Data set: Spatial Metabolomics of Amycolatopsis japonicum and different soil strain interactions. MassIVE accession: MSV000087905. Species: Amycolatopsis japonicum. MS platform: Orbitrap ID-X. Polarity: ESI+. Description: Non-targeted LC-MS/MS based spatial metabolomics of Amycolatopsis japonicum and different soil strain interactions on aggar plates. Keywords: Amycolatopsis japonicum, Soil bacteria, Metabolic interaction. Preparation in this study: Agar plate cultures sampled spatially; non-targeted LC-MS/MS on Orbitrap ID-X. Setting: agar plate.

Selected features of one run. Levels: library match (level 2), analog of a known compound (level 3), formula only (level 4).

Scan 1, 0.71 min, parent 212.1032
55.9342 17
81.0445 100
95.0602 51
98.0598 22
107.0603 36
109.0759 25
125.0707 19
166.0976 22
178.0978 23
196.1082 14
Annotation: Ion C9H14N3O3+, likely [M+H]+ of C9H13N3O3; structure open.
Peak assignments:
  81.0445 C4H5N2+
  95.0602 C5H7N2+
  98.0598 C5H8NO+
  107.0603 C6H7N2+
  109.0759 C6H9N2+
  125.0707 C6H9N2O+ (C3H5NO2 lost)
  166.0976 C8H12N3O+ (CH2O2 lost)

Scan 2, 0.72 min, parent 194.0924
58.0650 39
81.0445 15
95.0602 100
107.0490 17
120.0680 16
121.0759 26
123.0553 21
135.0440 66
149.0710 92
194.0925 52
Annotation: Ion formula C9H12N3O2+; adduct and structure open.
Peak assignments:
  58.0650 C3H8N+
  81.0445 C4H5N2+
  95.0602 C5H7N2+ (C4H5NO2 lost)
  107.0490 C7H7O+ (C2H5N3O lost)
  120.0680 C7H8N2+•
  121.0759 C7H9N2+ (C2H3NO2 lost)
  123.0553 C6H7N2O+ (C3H5NO lost)
  135.0440 C8H7O2+ (CH5N3 lost)
  149.0710 C8H9N2O+ (CH3NO lost)
  194.0925 C9H12N3O2+ precursor

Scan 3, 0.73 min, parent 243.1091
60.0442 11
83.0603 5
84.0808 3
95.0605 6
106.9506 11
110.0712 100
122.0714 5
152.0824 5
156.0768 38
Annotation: C9H14N4O4, [M+H]+: Ser-His or an isomer (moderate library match). NC(CO)C(=O)NC(Cc1cnc[nH]1)C(=O)O.
Peak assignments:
  60.0442 C2H6NO+
  83.0603 C4H7N2+
  95.0605 C5H7N2+
  110.0712 C5H8N3+
  122.0714 C6H8N3+
  152.0824 C7H10N3O+ (C2H5NO3 lost)
  156.0768 C6H10N3O2+ (C3H5NO2 lost)

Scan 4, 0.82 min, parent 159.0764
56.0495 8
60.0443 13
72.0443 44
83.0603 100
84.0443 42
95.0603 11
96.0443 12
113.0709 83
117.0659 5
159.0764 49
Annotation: Neutral formula C6H10N2O3 ([M+H]+); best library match 5-hydroxyectoine, SMILES CC1=NC(C(=O)O)C(O)CN1.
Peak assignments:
  56.0495 C3H6N+
  60.0443 C2H6NO+ (C4H5NO2 lost)
  72.0443 C3H6NO+ (C3H5NO2 lost)
  83.0603 C4H7N2+ (C2H4O3 lost)
  84.0443 C4H6NO+ (C2H5NO2 lost)
  95.0603 C5H7N2+ (CH2O2 + H2O lost)
  96.0443 C5H6NO+ (CH5NO2 lost)
  113.0709 C5H9N2O+ (CH2O2 lost)
  117.0659 C4H9N2O2+ (C2H2O lost)
  159.0764 C6H11N2O3+ precursor

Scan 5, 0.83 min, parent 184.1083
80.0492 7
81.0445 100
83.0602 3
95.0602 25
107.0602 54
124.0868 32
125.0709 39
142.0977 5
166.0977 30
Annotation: Ion C8H14N3O2+, likely [M+H]+ of C8H13N3O2; structure open.
Possible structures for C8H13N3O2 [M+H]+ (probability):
  N-[(2S)-1-hydroxy-3-(1H-imidazol-5-yl)propan-2-yl]acetamide, CC(=O)NC(CO)Cc1c[nH]cn1 (in silico), p=21%
  something else, p=79%
Peak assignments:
  80.0492 C5H6N+
  81.0445 C4H5N2+
  95.0602 C5H7N2+ (C3H7NO2 lost)
  107.0602 C6H7N2+ (C2H7NO2 lost)
  124.0868 C6H10N3+ (C2H4O2 lost)
  125.0709 C6H9N2O+ (C2H5NO lost)
  142.0977 C6H12N3O+ (C2H2O lost)
  166.0977 C8H12N3O+ (H2O lost)

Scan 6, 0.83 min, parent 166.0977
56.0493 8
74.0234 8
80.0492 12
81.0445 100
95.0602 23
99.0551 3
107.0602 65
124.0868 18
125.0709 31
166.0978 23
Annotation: Ion formula C8H12N3O+; adduct and structure open.
Peak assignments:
  56.0493 C3H6N+
  80.0492 C5H6N+ (C3H6N2O lost)
  81.0445 C4H5N2+ (C4H7NO lost)
  95.0602 C5H7N2+ (C3H5NO lost)
  107.0602 C6H7N2+ (C2H5NO lost)
  124.0868 C6H10N3+ (C2H2O lost)
  125.0709 C6H9N2O+ (C2H3N lost)
  166.0978 C8H12N3O+ precursor

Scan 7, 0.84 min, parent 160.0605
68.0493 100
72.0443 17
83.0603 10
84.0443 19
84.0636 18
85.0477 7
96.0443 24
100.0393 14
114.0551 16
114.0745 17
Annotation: Ion formula C6H10NO4+; adduct and structure open.
Peak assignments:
  68.0493 C4H6N+ (C2H4O4 lost)
  72.0443 C3H6NO+ (C3H4O3 lost)
  84.0443 C4H6NO+ (C2H4O3 lost)
  96.0443 C5H6NO+ (CH2O2 + H2O lost)
  100.0393 C4H6NO2+ (C2H4O2 lost)
  114.0551 C5H8NO2+ (CH2O2 lost)

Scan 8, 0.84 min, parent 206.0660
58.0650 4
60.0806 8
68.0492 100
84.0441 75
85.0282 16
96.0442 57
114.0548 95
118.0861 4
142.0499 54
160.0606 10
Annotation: Ion formula C7H12NO6+; adduct and structure open.
Peak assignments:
  60.0806 C3H10N+
  68.0492 C4H6N+
  84.0441 C4H6NO+
  85.0282 C4H5O2+
  96.0442 C5H6NO+
  114.0548 C5H8NO2+ (C2H4O4 lost)
  118.0861 C5H12NO2+ (C2O4 lost)
  142.0499 C6H8NO3+ (CH2O2 + H2O lost)
  160.0606 C6H10NO4+ (CH2O2 lost)

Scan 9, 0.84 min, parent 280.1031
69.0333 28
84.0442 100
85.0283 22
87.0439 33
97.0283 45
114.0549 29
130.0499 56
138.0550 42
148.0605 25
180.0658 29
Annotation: Ion C10H18NO8+, likely [M+H]+ of C10H17NO8; structure open.
Peak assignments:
  69.0333 C4H5O+
  84.0442 C4H6NO+
  85.0283 C4H5O2+
  87.0439 C4H7O2+
  97.0283 C5H5O2+
  114.0549 C5H8NO2+
  130.0499 C5H8NO3+
  138.0550 C7H8NO2+
  148.0605 C5H10NO4+
  180.0658 C9H10NO3+

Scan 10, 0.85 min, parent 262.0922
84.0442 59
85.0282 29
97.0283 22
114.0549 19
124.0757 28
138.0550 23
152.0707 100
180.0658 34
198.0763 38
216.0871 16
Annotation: Ion formula C10H16NO7+; adduct and structure open.
Peak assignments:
  84.0442 C4H6NO+
  85.0282 C4H5O2+
  97.0283 C5H5O2+
  114.0549 C5H8NO2+
  124.0757 C7H10NO+
  138.0550 C7H8NO2+
  152.0707 C8H10NO2+
  180.0658 C9H10NO3+ (CH6O4 lost)
  198.0763 C9H12NO4+ (CH2O2 + H2O lost)
  216.0871 C9H14NO5+ (CH2O2 lost)

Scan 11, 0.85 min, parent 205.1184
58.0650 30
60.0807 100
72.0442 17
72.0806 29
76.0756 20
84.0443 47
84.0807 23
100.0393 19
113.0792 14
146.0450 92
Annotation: Ion formula C8H17N2O4+; adduct and structure open. Likely class: Carboxylic acids and derivatives.
Peak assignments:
  58.0650 C3H8N+
  60.0807 C3H10N+
  72.0442 C3H6NO+
  72.0806 C4H10N+
  76.0756 C3H10NO+
  84.0443 C4H6NO+
  84.0807 C5H10N+
  100.0393 C4H6NO2+
  146.0450 C5H8NO4+ (C3H9N lost)

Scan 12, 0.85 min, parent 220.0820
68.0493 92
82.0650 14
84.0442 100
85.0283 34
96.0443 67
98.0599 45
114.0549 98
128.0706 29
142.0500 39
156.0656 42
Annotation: Ion C8H14NO6+, likely [M+H]+ of C8H13NO6; structure open.
Possible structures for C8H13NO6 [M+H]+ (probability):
  2-[(2-methoxyacetyl)amino]pentanedioic acid, COCC(=O)NC(CCC(=O)O)C(=O)O, p=37%
  something else, p=63%
Peak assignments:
  68.0493 C4H6N+
  82.0650 C5H8N+
  84.0442 C4H6NO+
  85.0283 C4H5O2+
  96.0443 C5H6NO+
  98.0599 C5H8NO+
  114.0549 C5H8NO2+
  128.0706 C6H10NO2+ (C2H4O4 lost)
  142.0500 C6H8NO3+ (C2H6O3 lost)
  156.0656 C7H10NO3+ (CH2O2 + H2O lost)

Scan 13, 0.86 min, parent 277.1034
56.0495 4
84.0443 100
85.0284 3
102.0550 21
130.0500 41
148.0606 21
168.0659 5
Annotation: [M+H]+ of .gamma.-Glutamyl-L-glutamic Acid (C10H16N2O7); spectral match. NC(CCC(=O)NC(CCC(=O)O)C(=O)O)C(=O)O.
Peak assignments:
  56.0495 C3H6N+
  84.0443 C4H6NO+
  85.0284 C4H5O2+
  102.0550 C4H8NO2+ (piece *CCC(N)C(=O)O)
  130.0500 C5H8NO3+ (piece *C(=O)CCC(N)C(=O)O)
  148.0606 C5H10NO4+ (piece *NC(CCC(=O)O)C(=O)O)
  168.0659 C8H10NO3+

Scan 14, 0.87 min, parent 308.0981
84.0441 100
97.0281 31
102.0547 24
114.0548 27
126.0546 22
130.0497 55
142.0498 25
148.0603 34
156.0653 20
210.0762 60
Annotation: Ion formula C11H18NO9+; adduct and structure open.
Peak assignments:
  84.0441 C4H6NO+
  97.0281 C5H5O2+
  102.0547 C4H8NO2+
  114.0548 C5H8NO2+
  126.0546 C6H8NO2+
  130.0497 C5H8NO3+
  142.0498 C6H8NO3+
  148.0603 C5H10NO4+
  156.0653 C7H10NO3+
  210.0762 C10H12NO4+ (CH6O5 lost)

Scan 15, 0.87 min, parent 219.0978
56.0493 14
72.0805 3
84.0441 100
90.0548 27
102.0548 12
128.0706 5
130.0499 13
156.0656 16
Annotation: Tentative: Gamma-Glutamylalanine (C8H14N2O5, [M+H]+), CC(NC(=O)CCC(N)C(=O)O)C(=O)O, or a close isomer.
Peak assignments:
  56.0493 C3H6N+
  84.0441 C4H6NO+
  90.0548 C3H8NO2+
  102.0548 C4H8NO2+
  128.0706 C6H10NO2+ (C2H5NO3 lost)
  130.0499 C5H8NO3+ (C3H7NO2 lost)
  156.0656 C7H10NO3+ (CH5NO2 lost)

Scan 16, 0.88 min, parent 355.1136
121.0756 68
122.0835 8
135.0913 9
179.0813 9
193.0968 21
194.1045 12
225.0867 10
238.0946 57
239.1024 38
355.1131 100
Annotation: Ion C15H19N2O8+, likely [M+H]+ of C15H18N2O8; structure open.
Peak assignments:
  121.0756 C7H9N2+
  122.0835 C7H10N2+•
  135.0913 C8H11N2+
  179.0813 C9H11N2O2+
  193.0968 C10H13N2O2+
  194.1045 C10H14N2O2+•
  225.0867 C10H13N2O4+
  238.0946 C11H14N2O4+•
  239.1024 C11H15N2O4+
  355.1131 C15H19N2O8+ precursor

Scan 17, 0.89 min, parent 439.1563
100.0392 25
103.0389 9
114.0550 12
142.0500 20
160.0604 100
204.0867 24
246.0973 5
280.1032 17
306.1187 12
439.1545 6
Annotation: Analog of EDDS (O=C(O)CC(NCCNC(CC(=O)O)C(=O)O)C(=O)O); mass difference +146.0579, +C6H10O4. Ion C16H27N2O12+, neutral C16H26N2O12. The link is tentative.
Peak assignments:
  100.0392 C4H6NO2+
  114.0550 C5H8NO2+
  142.0500 C6H8NO3+
  160.0604 C6H10NO4+
  246.0973 C10H16NO6+
  280.1032 C10H18NO8+
  306.1187 C12H20NO8+
  439.1545 C16H27N2O12+ precursor

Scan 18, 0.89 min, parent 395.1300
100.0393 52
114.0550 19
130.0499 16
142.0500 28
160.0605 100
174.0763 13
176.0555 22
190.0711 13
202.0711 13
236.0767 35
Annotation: Ion C14H23N2O11+, likely [M+H]+ of C14H22N2O11; structure open.
Peak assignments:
  100.0393 C4H6NO2+
  114.0550 C5H8NO2+
  130.0499 C5H8NO3+
  142.0500 C6H8NO3+
  160.0605 C6H10NO4+
  174.0763 C7H12NO4+
  176.0555 C6H10NO5+
  190.0711 C7H12NO5+
  202.0711 C8H12NO5+
  236.0767 C8H14NO7+

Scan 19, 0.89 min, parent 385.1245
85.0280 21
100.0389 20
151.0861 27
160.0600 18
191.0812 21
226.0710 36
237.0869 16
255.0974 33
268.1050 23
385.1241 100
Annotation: Best ion formula, uncertain: C16H21N2O9+.
Peak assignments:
  85.0280 C4H5O2+
  100.0389 C4H6NO2+
  151.0861 C8H11N2O+
  160.0600 C6H10NO4+
  191.0812 C10H11N2O2+
  226.0710 C10H12NO5+
  237.0869 C11H13N2O4+
  255.0974 C11H15N2O5+
  268.1050 C12H16N2O5+•
  385.1241 C16H21N2O9+ precursor

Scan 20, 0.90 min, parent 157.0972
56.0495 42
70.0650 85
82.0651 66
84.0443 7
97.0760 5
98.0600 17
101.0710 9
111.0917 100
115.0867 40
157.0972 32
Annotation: Ion C7H13N2O2+, likely [M+H]+ of C7H12N2O2; structure open. Likely class: Carboxylic acids and derivatives.
Peak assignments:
  56.0495 C3H6N+
  70.0650 C4H8N+ (C3H5NO2 lost)
  82.0651 C5H8N+ (C2H5NO2 lost)
  84.0443 C4H6NO+ (C3H7NO lost)
  97.0760 C5H9N2+ (C2H4O2 lost)
  98.0600 C5H8NO+ (C2H5NO lost)
  101.0710 C4H9N2O+ (C3H4O lost)
  111.0917 C6H11N2+ (CH2O2 lost)
  115.0867 C5H11N2O+ (C2H2O lost)
  157.0972 C7H13N2O2+ precursor

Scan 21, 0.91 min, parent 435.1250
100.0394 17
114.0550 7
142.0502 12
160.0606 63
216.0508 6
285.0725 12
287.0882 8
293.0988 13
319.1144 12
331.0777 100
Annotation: Ion C16H23N2O12+, likely [M+H]+ of C16H22N2O12; structure open. Likely class: Carboxylic acids and derivatives.
Peak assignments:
  100.0394 C4H6NO2+
  114.0550 C5H8NO2+
  142.0502 C6H8NO3+
  160.0606 C6H10NO4+
  216.0508 C8H10NO6+
  285.0725 C11H13N2O7+
  287.0882 C11H15N2O7+
  293.0988 C10H17N2O8+
  319.1144 C12H19N2O8+
  331.0777 C12H15N2O9+

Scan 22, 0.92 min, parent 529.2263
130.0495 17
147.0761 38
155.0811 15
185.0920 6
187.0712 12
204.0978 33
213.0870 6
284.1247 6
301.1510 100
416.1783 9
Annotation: Ion C21H33N6O10+, likely [M+H]+ of C21H32N6O10; structure open. Likely class: Polypeptides.
Possible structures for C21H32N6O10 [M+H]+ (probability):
  CC(=O)NC(C)C(=O)NC(CC(=O)O)C(=O)N1CCCC1C(=O)NCC(=O)NC(CCC(N)=O)C(=O)O (in silico), p=22%
  something else, p=78%
Peak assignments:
  130.0495 C5H8NO3+
  147.0761 C5H11N2O3+
  155.0811 C7H11N2O2+
  185.0920 C8H13N2O3+
  187.0712 C7H11N2O4+
  204.0978 C7H14N3O4+
  213.0870 C9H13N2O4+
  284.1247 C12H18N3O5+
  301.1510 C12H21N4O5+
  416.1783 C16H26N5O8+

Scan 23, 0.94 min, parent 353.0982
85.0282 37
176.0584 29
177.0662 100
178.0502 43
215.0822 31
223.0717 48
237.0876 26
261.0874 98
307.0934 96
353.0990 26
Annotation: Ion formula C15H17N2O8+; adduct and structure open.
Peak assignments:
  85.0282 C4H5O2+
  176.0584 C9H8N2O2+•
  177.0662 C9H9N2O2+
  178.0502 C9H8NO3+
  215.0822 C12H11N2O2+
  223.0717 C10H11N2O4+
  237.0876 C11H13N2O4+
  261.0874 C13H13N2O4+ (C2H4O4 lost)
  307.0934 C14H15N2O6+ (CH2O2 lost)
  353.0990 C15H17N2O8+ precursor

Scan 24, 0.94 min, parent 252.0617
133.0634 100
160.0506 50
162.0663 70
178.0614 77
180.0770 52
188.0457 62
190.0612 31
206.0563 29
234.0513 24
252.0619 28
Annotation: Ion C10H10N3O5+, likely [M+H]+ of C10H9N3O5; structure open.
Peak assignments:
  133.0634 C7H7N3+•
  160.0506 C8H6N3O+ (C2H4O4 lost)
  162.0663 C8H8N3O+ (C2H2O4 lost)
  178.0614 C8H8N3O2+ (C2H2O3 lost)
  180.0770 C8H10N3O2+ (C2O3 lost)
  188.0457 C9H6N3O2+ (CH2O2 + H2O lost)
  190.0612 C9H8N3O2+ (CH2O3 lost)
  206.0563 C9H8N3O3+ (CH2O2 lost)
  234.0513 C10H8N3O4+ (H2O lost)
  252.0619 C10H10N3O5+ precursor

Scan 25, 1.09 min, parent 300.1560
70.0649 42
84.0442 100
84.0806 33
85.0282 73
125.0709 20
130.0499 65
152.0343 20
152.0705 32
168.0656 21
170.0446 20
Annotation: Best formula C13H21N3O5 as [M+H]+; not identified further.
Peak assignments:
  70.0649 C4H8N+
  84.0442 C4H6NO+
  84.0806 C5H10N+
  85.0282 C4H5O2+
  125.0709 C6H9N2O+
  130.0499 C5H8NO3+
  152.0343 C7H6NO3+
  152.0705 C8H10NO2+
  168.0656 C8H10NO3+
  170.0446 C7H8NO4+

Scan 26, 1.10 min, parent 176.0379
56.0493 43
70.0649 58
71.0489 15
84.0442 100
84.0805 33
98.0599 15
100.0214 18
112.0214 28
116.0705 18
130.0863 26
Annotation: Ion formula C6H10NO3S+; adduct and structure open.
Peak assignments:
  56.0493 C3H6N+
  70.0649 C4H8N+
  71.0489 C4H7O+
  84.0442 C4H6NO+ (C2H4O2S lost)
  84.0805 C5H10N+ (CO3S lost)
  98.0599 C5H8NO+ (CH2O2S lost)
  100.0214 C4H6NS+ (C2H4O3 lost)
  112.0214 C5H6NS+ (CH2O2 + H2O lost)
  116.0705 C5H10NO2+ (COS lost)

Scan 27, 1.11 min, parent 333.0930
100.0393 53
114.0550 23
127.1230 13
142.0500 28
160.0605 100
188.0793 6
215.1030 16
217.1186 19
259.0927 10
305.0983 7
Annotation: Ion C12H17N2O9+, likely [M+H]+ of C12H16N2O9; structure open.
Possible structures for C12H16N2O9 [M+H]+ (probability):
  O=C(O)CC(C(=O)O)N1CCN(C(CC(=O)O)C(=O)O)C(=O)C1 (in silico), p=20%
  something else, p=80%
Peak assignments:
  100.0393 C4H6NO2+
  114.0550 C5H8NO2+
  142.0500 C6H8NO3+
  160.0605 C6H10NO4+
  215.1030 C9H15N2O4+
  217.1186 C9H17N2O4+
  259.0927 C10H15N2O6+ (C2H2O3 lost)
  305.0983 C11H17N2O8+ (CO lost)

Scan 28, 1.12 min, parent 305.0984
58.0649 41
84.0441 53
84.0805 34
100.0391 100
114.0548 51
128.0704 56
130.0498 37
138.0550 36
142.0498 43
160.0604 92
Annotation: Ion formula C11H17N2O8+; adduct and structure open.
Peak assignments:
  58.0649 C3H8N+
  84.0441 C4H6NO+
  84.0805 C5H10N+
  100.0391 C4H6NO2+
  114.0548 C5H8NO2+
  128.0704 C6H10NO2+
  130.0498 C5H8NO3+
  138.0550 C7H8NO2+
  142.0498 C6H8NO3+
  160.0604 C6H10NO4+

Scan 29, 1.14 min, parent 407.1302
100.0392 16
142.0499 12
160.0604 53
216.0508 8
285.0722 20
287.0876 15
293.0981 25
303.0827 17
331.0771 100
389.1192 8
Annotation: Best formula C15H22N2O11 as [M+H]+; not identified further.
Peak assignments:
  100.0392 C4H6NO2+
  142.0499 C6H8NO3+
  160.0604 C6H10NO4+
  216.0508 C8H10NO6+
  285.0722 C11H13N2O7+
  287.0876 C11H15N2O7+
  293.0981 C10H17N2O8+
  303.0827 C11H15N2O8+
  331.0771 C12H15N2O9+ (C3H8O2 lost)
  389.1192 C15H21N2O10+ (H2O lost)

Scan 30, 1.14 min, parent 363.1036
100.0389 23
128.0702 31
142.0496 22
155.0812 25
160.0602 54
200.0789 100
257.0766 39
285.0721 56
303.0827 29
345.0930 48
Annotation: Best ion formula, uncertain: C13H19N2O10+. Likely class: Carboxylic acids and derivatives.
Peak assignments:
  100.0389 C4H6NO2+
  128.0702 C6H10NO2+
  142.0496 C6H8NO3+
  155.0812 C7H11N2O2+
  160.0602 C6H10NO4+
  200.0789 C8H12N2O4+•
  257.0766 C10H13N2O6+
  285.0721 C11H13N2O7+ (C2H6O3 lost)
  303.0827 C11H15N2O8+ (C2H4O2 lost)
  345.0930 C13H17N2O9+ (H2O lost)
